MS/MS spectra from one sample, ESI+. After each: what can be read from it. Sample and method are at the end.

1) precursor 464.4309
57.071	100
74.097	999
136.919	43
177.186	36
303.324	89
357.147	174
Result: Unassigned. RT = 757 s

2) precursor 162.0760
70.066	116	C4H8N+ (C2H4O4 lost)
73.029	999	C3H5O2+ (C3H7NO2 lost)
116.071	347	C5H10NO2+ (CH2O2 lost)
144.066	19
162.076	51	C6H12NO4+ precursor
Result: The ion is C6H12NO4+. RT = 760 s

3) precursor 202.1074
73.029	999	C3H5O2+ (C6H11NO2 lost)
84.081	29
130.086	478	C6H12NO2+ (C3H4O2 lost)
156.102	23
161.082	34
202.107	455	C9H16NO4+ precursor
Result: The ion is C9H16NO4+. RT = 774 s

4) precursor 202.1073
73.029	999	C3H5O2+ (C6H11NO2 lost)
84.081	29
130.086	454	C6H12NO2+ (C3H4O2 lost)
156.102	27
202.107	457	C9H16NO4+ precursor
Result: The ion is C9H16NO4+. Likely class: Carboxylic acids and derivatives. RT = 769 s

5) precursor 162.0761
70.066	116	C4H8N+ (C2H4O4 lost)
73.029	999	C3H5O2+ (C3H7NO2 lost)
116.071	346	C5H10NO2+ (CH2O2 lost)
144.066	17
162.076	46	C6H12NO4+ precursor
Result: The ion is C6H12NO4+. RT = 777 s

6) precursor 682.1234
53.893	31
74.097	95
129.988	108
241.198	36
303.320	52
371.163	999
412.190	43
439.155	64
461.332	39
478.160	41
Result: Unknown. RT = 768 s

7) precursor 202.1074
73.029	999	C3H5O2+ (C6H11NO2 lost)
84.081	31
130.086	446	C6H12NO2+ (C3H4O2 lost)
156.102	21
161.082	21
202.107	430	C9H16NO4+ precursor
Result: The ion is C9H16NO4+. Likely class: Carboxylic acids and derivatives. RT = 785 s

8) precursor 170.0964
80.081	6
92.050	131	C6H6N+ (C6H6 lost)
93.058	126	C6H7N+•
114.128	32
153.070	10	C12H9+ (NH3 lost)
153.193	7
170.097	999	C12H12N+ precursor
Result: The ion is C12H12N+. Likely class: Benzene and substituted derivatives. RT = 769 s

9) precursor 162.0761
70.066	110	C4H8N+ (C2H4O4 lost)
73.029	999	C3H5O2+ (C3H7NO2 lost)
116.071	357	C5H10NO2+ (CH2O2 lost)
144.065	14
162.076	58	C6H12NO4+ precursor
Result: The ion is C6H12NO4+. RT = 782 s

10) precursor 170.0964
79.920	7
92.050	118	C6H6N+ (C6H6 lost)
93.058	130	C6H7N+•
105.850	7
114.128	27
153.070	7	C12H9+ (NH3 lost)
170.096	999	C12H12N+ precursor
Result: The ion is C12H12N+. Likely class: Benzene and substituted derivatives. RT = 763 s

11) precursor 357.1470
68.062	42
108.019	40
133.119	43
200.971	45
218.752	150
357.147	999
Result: Unknown. RT = 766 s

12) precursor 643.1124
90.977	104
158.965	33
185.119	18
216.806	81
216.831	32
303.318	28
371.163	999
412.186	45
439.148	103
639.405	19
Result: Unknown. RT = 765 s

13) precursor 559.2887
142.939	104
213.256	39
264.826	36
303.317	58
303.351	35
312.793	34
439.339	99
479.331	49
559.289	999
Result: No annotation. RT = 762 s

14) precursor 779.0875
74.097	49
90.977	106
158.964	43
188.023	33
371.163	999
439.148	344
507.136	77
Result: Not annotated. RT = 780 s

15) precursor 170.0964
92.050	111	C6H6N+ (C6H6 lost)
93.058	101	C6H7N+•
114.128	40
170.097	999	C12H12N+ precursor
Result: The ion is C12H12N+. Likely class: Benzene and substituted derivatives. RT = 775 s

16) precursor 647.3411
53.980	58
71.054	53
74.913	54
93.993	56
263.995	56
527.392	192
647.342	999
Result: No confident match or formula. RT = 769 s

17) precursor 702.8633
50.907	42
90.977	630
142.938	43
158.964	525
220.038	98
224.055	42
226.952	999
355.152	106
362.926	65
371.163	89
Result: No annotation. RT = 790 s

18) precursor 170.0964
57.045	10
92.050	138	C6H6N+ (C6H6 lost)
93.058	119	C6H7N+•
114.128	38
115.966	7
153.070	11	C12H9+ (NH3 lost)
170.096	999	C12H12N+ precursor
Result: The ion is C12H12N+. Likely class: Benzene and substituted derivatives. RT = 786 s

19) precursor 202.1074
73.029	999	C3H5O2+ (C6H11NO2 lost)
84.081	38
130.086	463	C6H12NO2+ (C3H4O2 lost)
156.102	24
161.082	32
202.107	453	C9H16NO4+ precursor
Result: The ion is C9H16NO4+. Likely class: Carboxylic acids and derivatives. RT = 764 s

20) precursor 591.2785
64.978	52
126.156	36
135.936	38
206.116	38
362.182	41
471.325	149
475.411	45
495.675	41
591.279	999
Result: Unknown. RT = 782 s

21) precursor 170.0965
92.050	131	C6H6N+ (C6H6 lost)
93.058	124	C6H7N+•
114.128	41
153.070	8	C12H9+ (NH3 lost)
170.096	999	C12H12N+ precursor
Result: The ion is C12H12N+. Likely class: Benzene and substituted derivatives. RT = 757 s

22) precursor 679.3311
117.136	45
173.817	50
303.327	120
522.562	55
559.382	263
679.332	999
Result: No confident match or formula. RT = 791 s

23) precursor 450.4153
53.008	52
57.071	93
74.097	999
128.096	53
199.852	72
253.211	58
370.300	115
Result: No confident match or formula. RT = 753 s

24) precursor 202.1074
73.029	999	C3H5O2+ (C6H11NO2 lost)
84.081	36
130.086	502	C6H12NO2+ (C3H4O2 lost)
156.102	25
161.082	35
202.107	496	C9H16NO4+ precursor
Result: The ion is C9H16NO4+. Likely class: Carboxylic acids and derivatives. RT = 758 s

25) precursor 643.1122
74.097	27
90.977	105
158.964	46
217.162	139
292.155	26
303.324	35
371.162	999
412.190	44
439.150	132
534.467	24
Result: Not annotated. RT = 759 s

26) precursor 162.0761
70.066	108	C4H8N+ (C2H4O4 lost)
73.029	999	C3H5O2+ (C3H7NO2 lost)
116.071	336	C5H10NO2+ (CH2O2 lost)
144.065	16
162.076	56	C6H12NO4+ precursor
Result: The ion is C6H12NO4+. RT = 771 s

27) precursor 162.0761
70.066	112	C4H8N+ (C2H4O4 lost)
73.029	999	C3H5O2+ (C3H7NO2 lost)
116.071	336	C5H10NO2+ (CH2O2 lost)
144.066	15
162.076	53	C6H12NO4+ precursor
Result: The ion is C6H12NO4+. RT = 788 s

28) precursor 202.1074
73.029	999	C3H5O2+ (C6H11NO2 lost)
84.081	33
130.086	502	C6H12NO2+ (C3H4O2 lost)
156.102	22
161.083	14
202.108	485	C9H16NO4+ precursor
Result: The ion is C9H16NO4+. Likely class: Carboxylic acids and derivatives. RT = 780 s

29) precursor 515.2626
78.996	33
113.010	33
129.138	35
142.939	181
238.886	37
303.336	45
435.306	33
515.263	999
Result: No annotation. RT = 756 s

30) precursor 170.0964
81.997	7
92.050	139	C6H6N+ (C6H6 lost)
93.058	110	C6H7N+•
114.128	30
143.087	8	C11H11+ (HCN lost)
153.069	9	C12H9+ (NH3 lost)
155.073	9
170.096	999	C12H12N+ precursor
Result: The ion is C12H12N+. Likely class: Benzene and substituted derivatives. RT = 781 s

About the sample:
Source given for the study: environmental samples
Mass spectrometer: Q Exactive HF
Study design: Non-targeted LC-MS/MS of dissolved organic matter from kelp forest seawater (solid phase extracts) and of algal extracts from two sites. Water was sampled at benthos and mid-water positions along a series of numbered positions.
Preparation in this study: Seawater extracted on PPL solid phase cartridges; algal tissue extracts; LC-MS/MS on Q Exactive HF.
Sample metadata: material: seawater dissolved organic matter; extract: PPL solid phase extraction; water position: Benthos; setting: kelp forest site 1
Study: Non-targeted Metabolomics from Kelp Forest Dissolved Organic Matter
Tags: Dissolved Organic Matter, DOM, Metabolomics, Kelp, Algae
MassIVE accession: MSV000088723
